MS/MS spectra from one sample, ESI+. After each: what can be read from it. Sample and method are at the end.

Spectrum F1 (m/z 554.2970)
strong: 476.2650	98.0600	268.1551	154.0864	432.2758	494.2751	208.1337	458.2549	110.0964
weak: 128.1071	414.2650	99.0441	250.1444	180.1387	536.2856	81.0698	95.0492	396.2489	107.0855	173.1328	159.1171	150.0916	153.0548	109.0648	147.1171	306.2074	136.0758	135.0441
Ion formula C28H44NO10+; adduct and structure open. Elutes at 5.6 min.
Assigned peaks: m/z 536.2856 C28H42NO9+ (H2O lost) | m/z 494.2751 C26H40NO8+ (C2H4O2 lost) | m/z 476.2650 C26H38NO7+ (C2H6O3 lost) | m/z 458.2549 C26H36NO6+ (C2H8O4 lost) | m/z 432.2758 C25H38NO5+ | m/z 414.2650 C25H36NO4+ | m/z 306.2074 C18H28NO3+ | m/z 268.1551 C14H22NO4+ | m/z 250.1444 C14H20NO3+ | m/z 208.1337 C12H18NO2+ | m/z 180.1387 C11H18NO+ | m/z 173.1328 C13H17+ | m/z 159.1171 C12H15+ | m/z 154.0864 C8H12NO2+ | m/z 153.0548 C8H9O3+ | m/z 150.0916 C9H12NO+ | m/z 147.1171 C11H15+ | m/z 136.0758 C8H10NO+ | m/z 135.0441 C8H7O2+ | m/z 128.1071 C7H14NO+ | m/z 110.0964 C7H12N+ | m/z 109.0648 C7H9O+ | m/z 107.0855 C8H11+ | m/z 99.0441 C5H7O2+ | m/z 98.0600 C5H8NO+ | m/z 95.0492 C6H7O+ | m/z 81.0698 C6H9+

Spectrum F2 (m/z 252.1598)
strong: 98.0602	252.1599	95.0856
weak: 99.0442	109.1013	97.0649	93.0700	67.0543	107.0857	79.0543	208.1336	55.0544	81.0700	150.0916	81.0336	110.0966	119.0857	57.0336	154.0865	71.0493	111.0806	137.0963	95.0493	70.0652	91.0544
Ion formula C14H22NO3+; adduct and structure open. Elutes at 5.7 min.
Assigned peaks: m/z 252.1599 C14H22NO3+ (precursor) | m/z 208.1336 C12H18NO2+ (C2H4O lost) | m/z 154.0865 C8H12NO2+ (C6H10O lost) | m/z 150.0916 C9H12NO+ | m/z 137.0963 C9H13O+ | m/z 119.0857 C9H11+ | m/z 111.0806 C7H11O+ | m/z 110.0966 C7H12N+ | m/z 109.1013 C8H13+ | m/z 107.0857 C8H11+ | m/z 99.0442 C5H7O2+ | m/z 98.0602 C5H8NO+ | m/z 97.0649 C6H9O+ | m/z 95.0856 C7H11+ | m/z 95.0493 C6H7O+ | m/z 93.0700 C7H9+ | m/z 91.0544 C7H7+ | m/z 81.0700 C6H9+ | m/z 81.0336 C5H5O+ | m/z 79.0543 C6H7+ | m/z 71.0493 C4H7O+ | m/z 70.0652 C4H8N+ | m/z 67.0543 C5H7+ | m/z 57.0336 C3H5O+ | m/z 55.0544 C4H7+

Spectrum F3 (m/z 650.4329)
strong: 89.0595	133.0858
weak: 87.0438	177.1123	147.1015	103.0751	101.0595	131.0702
Likely formula C29H60O14 ([M+NH4]+, ion C29H64NO14+). Class: Organooxygen compounds. Elutes at 5.4 min.
Assigned peaks: m/z 177.1123 C8H17O4+ | m/z 147.1015 C7H15O3+ | m/z 131.0702 C6H11O3+ | m/z 103.0751 C5H11O2+ | m/z 101.0595 C5H9O2+ | m/z 89.0595 C4H9O2+ | m/z 87.0438 C4H7O2+

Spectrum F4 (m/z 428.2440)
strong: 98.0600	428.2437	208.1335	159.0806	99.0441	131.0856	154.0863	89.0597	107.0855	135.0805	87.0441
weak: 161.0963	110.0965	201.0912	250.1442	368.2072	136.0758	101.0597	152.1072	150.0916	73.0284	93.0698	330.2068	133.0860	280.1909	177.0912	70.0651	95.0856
Ion formula C25H34NO5+; adduct and structure open. Elutes at 5.9 min.
Assigned peaks: m/z 428.2437 C25H34NO5+ (precursor) | m/z 330.2068 C20H28NO3+ (C5H6O2 lost) | m/z 280.1909 C16H26NO3+ | m/z 250.1442 C14H20NO3+ | m/z 208.1335 C12H18NO2+ | m/z 201.0912 C13H13O2+ | m/z 177.0912 C11H13O2+ | m/z 161.0963 C11H13O+ | m/z 159.0806 C11H11O+ | m/z 154.0863 C8H12NO2+ | m/z 152.1072 C9H14NO+ | m/z 150.0916 C9H12NO+ | m/z 136.0758 C8H10NO+ | m/z 135.0805 C9H11O+ | m/z 131.0856 C10H11+ | m/z 110.0965 C7H12N+ | m/z 107.0855 C8H11+ | m/z 101.0597 C5H9O2+ | m/z 99.0441 C5H7O2+ | m/z 98.0600 C5H8NO+ | m/z 95.0856 C7H11+ | m/z 93.0698 C7H9+ | m/z 87.0441 C4H7O2+ | m/z 73.0284 C3H5O2+ | m/z 70.0651 C4H8N+

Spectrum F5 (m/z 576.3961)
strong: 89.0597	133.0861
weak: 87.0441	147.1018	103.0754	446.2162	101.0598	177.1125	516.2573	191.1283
Likely formula C26H54O12 ([M+NH4]+, ion C26H58NO12+). Class: Organooxygen compounds. Elutes at 5.6 min.
Candidates for C26H54O12 [M+NH4]+, with the chance of each: COCCOCCOCCOCCOCCOCCOCCOCCOCCOCCOCCOC(C)C: 21% | CCCOCCOCCOCCOCCOCCOCCOCCOCCOCCOCCOCCOC: 9% | CCCOCCOCCOCCOCC(COCCOCCOCCOC)OCCOCCOCCOC: 4% | other: 66%
Assigned peaks: m/z 191.1283 C9H19O4+ | m/z 177.1125 C8H17O4+ | m/z 147.1018 C7H15O3+ | m/z 103.0754 C5H11O2+ | m/z 101.0598 C5H9O2+ | m/z 89.0597 C4H9O2+ | m/z 87.0441 C4H7O2+

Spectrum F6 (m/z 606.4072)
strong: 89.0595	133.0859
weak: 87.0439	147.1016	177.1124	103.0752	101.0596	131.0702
Likely formula C27H56O13 ([M+NH4]+, ion C27H60NO13+). Class: Organooxygen compounds. Elutes at 5.2 min.
Assigned peaks: m/z 177.1124 C8H17O4+ | m/z 147.1016 C7H15O3+ | m/z 131.0702 C6H11O3+ | m/z 103.0752 C5H11O2+ | m/z 101.0596 C5H9O2+ | m/z 89.0595 C4H9O2+ | m/z 87.0439 C4H7O2+

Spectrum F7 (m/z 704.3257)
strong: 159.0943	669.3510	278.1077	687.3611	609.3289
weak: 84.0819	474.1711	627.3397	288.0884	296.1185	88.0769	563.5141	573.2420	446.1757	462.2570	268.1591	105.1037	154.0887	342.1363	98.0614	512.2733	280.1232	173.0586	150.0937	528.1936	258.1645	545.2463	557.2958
No confident match or formula. Elutes at 5.2 min.

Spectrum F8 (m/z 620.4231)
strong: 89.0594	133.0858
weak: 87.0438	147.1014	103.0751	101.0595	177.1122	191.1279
Likely formula C28H58O13 ([M+NH4]+, ion C28H62NO13+). Class: Organooxygen compounds. Elutes at 5.7 min.
Assigned peaks: m/z 191.1279 C9H19O4+ | m/z 177.1122 C8H17O4+ | m/z 147.1014 C7H15O3+ | m/z 103.0751 C5H11O2+ | m/z 101.0595 C5H9O2+ | m/z 89.0594 C4H9O2+ | m/z 87.0438 C4H7O2+

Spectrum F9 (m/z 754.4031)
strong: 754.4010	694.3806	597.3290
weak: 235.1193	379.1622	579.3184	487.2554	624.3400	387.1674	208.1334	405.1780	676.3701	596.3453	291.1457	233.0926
Not annotated. Elutes at 5.9 min.

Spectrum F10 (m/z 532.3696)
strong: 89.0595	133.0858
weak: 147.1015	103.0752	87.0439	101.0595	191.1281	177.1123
Likely formula C24H50O11 ([M+NH4]+, ion C24H54NO11+). Class: Organooxygen compounds. Elutes at 5.5 min.
Candidates for C24H50O11 [M+NH4]+, with the chance of each: COCCOCCOCCOCCOCCOCCOCCOCCOCCOCCOC(C)C: 11% | other: 89%
Assigned peaks: m/z 191.1281 C9H19O4+ | m/z 177.1123 C8H17O4+ | m/z 147.1015 C7H15O3+ | m/z 103.0752 C5H11O2+ | m/z 101.0595 C5H9O2+ | m/z 89.0595 C4H9O2+ | m/z 87.0439 C4H7O2+

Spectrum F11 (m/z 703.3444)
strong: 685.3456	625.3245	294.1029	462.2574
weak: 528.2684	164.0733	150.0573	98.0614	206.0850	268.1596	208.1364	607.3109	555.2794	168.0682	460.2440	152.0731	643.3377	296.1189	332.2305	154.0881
Unassigned. Elutes at 5.8 min.

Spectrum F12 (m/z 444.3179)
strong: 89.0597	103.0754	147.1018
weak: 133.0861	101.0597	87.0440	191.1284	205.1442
Likely formula C20H42O9 ([M+NH4]+, ion C20H46NO9+). Class: Organooxygen compounds. Elutes at 5.2 min.
Assigned peaks: m/z 205.1442 C10H21O4+ | m/z 191.1284 C9H19O4+ | m/z 147.1018 C7H15O3+ | m/z 103.0754 C5H11O2+ | m/z 101.0597 C5H9O2+ | m/z 89.0597 C4H9O2+ | m/z 87.0440 C4H7O2+

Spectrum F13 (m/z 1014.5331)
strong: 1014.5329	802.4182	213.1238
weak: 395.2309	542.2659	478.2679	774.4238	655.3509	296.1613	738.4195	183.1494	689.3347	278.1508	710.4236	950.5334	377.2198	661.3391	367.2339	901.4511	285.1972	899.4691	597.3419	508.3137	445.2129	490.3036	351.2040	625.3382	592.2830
Not annotated. Elutes at 5.3 min.

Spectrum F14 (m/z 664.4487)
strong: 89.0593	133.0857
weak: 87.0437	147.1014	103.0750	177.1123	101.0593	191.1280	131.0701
Likely formula C30H62O14 ([M+NH4]+, ion C30H66NO14+). Class: Organooxygen compounds. Elutes at 5.8 min.
Assigned peaks: m/z 191.1280 C9H19O4+ | m/z 177.1123 C8H17O4+ | m/z 147.1014 C7H15O3+ | m/z 131.0701 C6H11O3+ | m/z 103.0750 C5H11O2+ | m/z 101.0593 C5H9O2+ | m/z 89.0593 C4H9O2+ | m/z 87.0437 C4H7O2+

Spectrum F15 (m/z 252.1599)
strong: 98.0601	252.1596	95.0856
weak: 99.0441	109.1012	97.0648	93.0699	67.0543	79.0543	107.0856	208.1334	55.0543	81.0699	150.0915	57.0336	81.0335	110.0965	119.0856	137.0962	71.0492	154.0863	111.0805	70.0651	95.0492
Ion formula C14H22NO3+; adduct and structure open. May be an in-source fragment. Elutes at 5.9 min.
Assigned peaks: m/z 252.1596 C14H22NO3+ (precursor) | m/z 208.1334 C12H18NO2+ (C2H4O lost) | m/z 154.0863 C8H12NO2+ (C6H10O lost) | m/z 150.0915 C9H12NO+ | m/z 137.0962 C9H13O+ | m/z 119.0856 C9H11+ | m/z 111.0805 C7H11O+ | m/z 110.0965 C7H12N+ | m/z 109.1012 C8H13+ | m/z 107.0856 C8H11+ | m/z 99.0441 C5H7O2+ | m/z 98.0601 C5H8NO+ | m/z 97.0648 C6H9O+ | m/z 95.0856 C7H11+ | m/z 95.0492 C6H7O+ | m/z 93.0699 C7H9+ | m/z 81.0699 C6H9+ | m/z 81.0335 C5H5O+ | m/z 79.0543 C6H7+ | m/z 71.0492 C4H7O+ | m/z 70.0651 C4H8N+ | m/z 67.0543 C5H7+ | m/z 57.0336 C3H5O+ | m/z 55.0543 C4H7+

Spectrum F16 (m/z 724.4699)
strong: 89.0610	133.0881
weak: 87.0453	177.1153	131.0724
No confident match or formula. Elutes at 5.2 min.

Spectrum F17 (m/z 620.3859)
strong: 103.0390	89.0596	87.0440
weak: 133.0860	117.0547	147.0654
Likely formula C27H54O14 ([M+NH4]+, ion C27H58NO14+). Class: Carboxylic acids and derivatives. Elutes at 5.4 min.
Assigned peaks: m/z 147.0654 C6H11O4+ | m/z 117.0547 C5H9O3+ | m/z 103.0390 C4H7O3+ | m/z 89.0596 C4H9O2+ | m/z 87.0440 C4H7O2+

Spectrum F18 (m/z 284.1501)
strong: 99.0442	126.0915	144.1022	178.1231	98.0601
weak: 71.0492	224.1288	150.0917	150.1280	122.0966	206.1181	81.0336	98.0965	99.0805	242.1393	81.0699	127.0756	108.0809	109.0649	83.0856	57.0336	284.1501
Ion formula C14H22NO5+; adduct and structure open. Elutes at 5.4 min.
Assigned peaks: m/z 284.1501 C14H22NO5+ (precursor) | m/z 242.1393 C12H20NO4+ (C2H2O lost) | m/z 224.1288 C12H18NO3+ (C2H4O2 lost) | m/z 206.1181 C12H16NO2+ (C2H6O3 lost) | m/z 178.1231 C11H16NO+ | m/z 150.1280 C10H16N+ | m/z 150.0917 C9H12NO+ | m/z 144.1022 C7H14NO2+ | m/z 127.0756 C7H11O2+ | m/z 126.0915 C7H12NO+ | m/z 122.0966 C8H12N+ | m/z 109.0649 C7H9O+ | m/z 108.0809 C7H10N+ | m/z 99.0805 C6H11O+ | m/z 99.0442 C5H7O2+ | m/z 98.0965 C6H12N+ | m/z 98.0601 C5H8NO+ | m/z 83.0856 C6H11+ | m/z 81.0699 C6H9+ | m/z 81.0336 C5H5O+ | m/z 71.0492 C4H7O+ | m/z 57.0336 C3H5O+

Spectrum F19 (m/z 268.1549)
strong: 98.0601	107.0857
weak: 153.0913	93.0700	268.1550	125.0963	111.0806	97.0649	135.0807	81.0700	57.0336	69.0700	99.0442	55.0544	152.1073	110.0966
Ion formula C14H22NO4+; adduct and structure open. May be an in-source fragment. Elutes at 5.7 min.
Assigned peaks: m/z 268.1550 C14H22NO4+ (precursor) | m/z 153.0913 C9H13O2+ | m/z 152.1073 C9H14NO+ | m/z 135.0807 C9H11O+ | m/z 125.0963 C8H13O+ | m/z 111.0806 C7H11O+ | m/z 110.0966 C7H12N+ | m/z 107.0857 C8H11+ | m/z 99.0442 C5H7O2+ | m/z 98.0601 C5H8NO+ | m/z 97.0649 C6H9O+ | m/z 93.0700 C7H9+ | m/z 81.0700 C6H9+ | m/z 69.0700 C5H9+ | m/z 57.0336 C3H5O+ | m/z 55.0544 C4H7+

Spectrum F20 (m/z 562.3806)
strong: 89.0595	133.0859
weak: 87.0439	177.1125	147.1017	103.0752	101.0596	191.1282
Likely formula C25H52O12 ([M+NH4]+, ion C25H56NO12+). Class: Organooxygen compounds. Elutes at 5.2 min.
Candidates for C25H52O12 [M+NH4]+, with the chance of each: CC(C)OCCOCCOCCOCCOCCOCCOCCOCCOCCOCCOCCO: 6% | CCOCCOCCOCCOCCOCCOCCOCCOCCOCCOCCOCCOC: 5% | CC(COCCOCCOCCOCCOCCO)OCC(C)OCC(C)OCCOCCOCCO (in silico): 4% | other: 85%
Assigned peaks: m/z 191.1282 C9H19O4+ | m/z 177.1125 C8H17O4+ | m/z 147.1017 C7H15O3+ | m/z 103.0752 C5H11O2+ | m/z 101.0596 C5H9O2+ | m/z 89.0595 C4H9O2+ | m/z 87.0439 C4H7O2+

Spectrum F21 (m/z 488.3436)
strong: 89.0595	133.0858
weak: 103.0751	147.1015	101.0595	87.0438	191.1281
Likely formula C22H46O10 ([M+NH4]+, ion C22H50NO10+). Class: Organooxygen compounds. Elutes at 5.4 min.
Candidates for C22H46O10 [M+NH4]+, with the chance of each: CCCOCCOCCOCCOCCOCCOCCOCCOCCOCCOC: 28% | COCCOCCOCCOCCOCCOCCOCCOCCOCCOC(C)C: 11% | other: 61%
Assigned peaks: m/z 191.1281 C9H19O4+ | m/z 147.1015 C7H15O3+ | m/z 103.0751 C5H11O2+ | m/z 101.0595 C5H9O2+ | m/z 89.0595 C4H9O2+ | m/z 87.0438 C4H7O2+

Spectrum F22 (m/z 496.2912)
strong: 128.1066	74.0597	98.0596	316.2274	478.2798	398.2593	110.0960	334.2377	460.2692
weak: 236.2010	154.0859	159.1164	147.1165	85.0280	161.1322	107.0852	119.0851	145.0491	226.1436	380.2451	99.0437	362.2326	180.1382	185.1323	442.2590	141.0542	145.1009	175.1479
Ion formula C26H42NO8+; adduct and structure open. Elutes at 5.4 min.
Assigned peaks: m/z 478.2798 C26H40NO7+ (H2O lost) | m/z 460.2692 C26H38NO6+ (2 H2O lost) | m/z 442.2590 C26H36NO5+ (3 H2O lost) | m/z 362.2326 C21H32NO4+ | m/z 334.2377 C20H32NO3+ | m/z 316.2274 C20H30NO2+ | m/z 236.2010 C15H26NO+ | m/z 226.1436 C12H20NO3+ | m/z 185.1323 C14H17+ | m/z 180.1382 C11H18NO+ | m/z 175.1479 C13H19+ | m/z 161.1322 C12H17+ | m/z 159.1164 C12H15+ | m/z 154.0859 C8H12NO2+ | m/z 147.1165 C11H15+ | m/z 145.1009 C11H13+ | m/z 145.0491 C6H9O4+ | m/z 141.0542 C7H9O3+ | m/z 128.1066 C7H14NO+ | m/z 119.0851 C9H11+ | m/z 110.0960 C7H12N+ | m/z 107.0852 C8H11+ | m/z 99.0437 C5H7O2+ | m/z 98.0596 C5H8NO+ | m/z 85.0280 C4H5O2+ | m/z 74.0597 C3H8NO+

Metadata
Source: Burkholderia
Instrument: Orbitrap ID-X
Study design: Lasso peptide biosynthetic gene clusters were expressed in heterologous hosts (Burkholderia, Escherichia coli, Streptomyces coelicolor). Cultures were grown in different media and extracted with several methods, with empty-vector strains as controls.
Extract: XAD resin
Method: Orbitrap ID-X LC-MS/MS
Title: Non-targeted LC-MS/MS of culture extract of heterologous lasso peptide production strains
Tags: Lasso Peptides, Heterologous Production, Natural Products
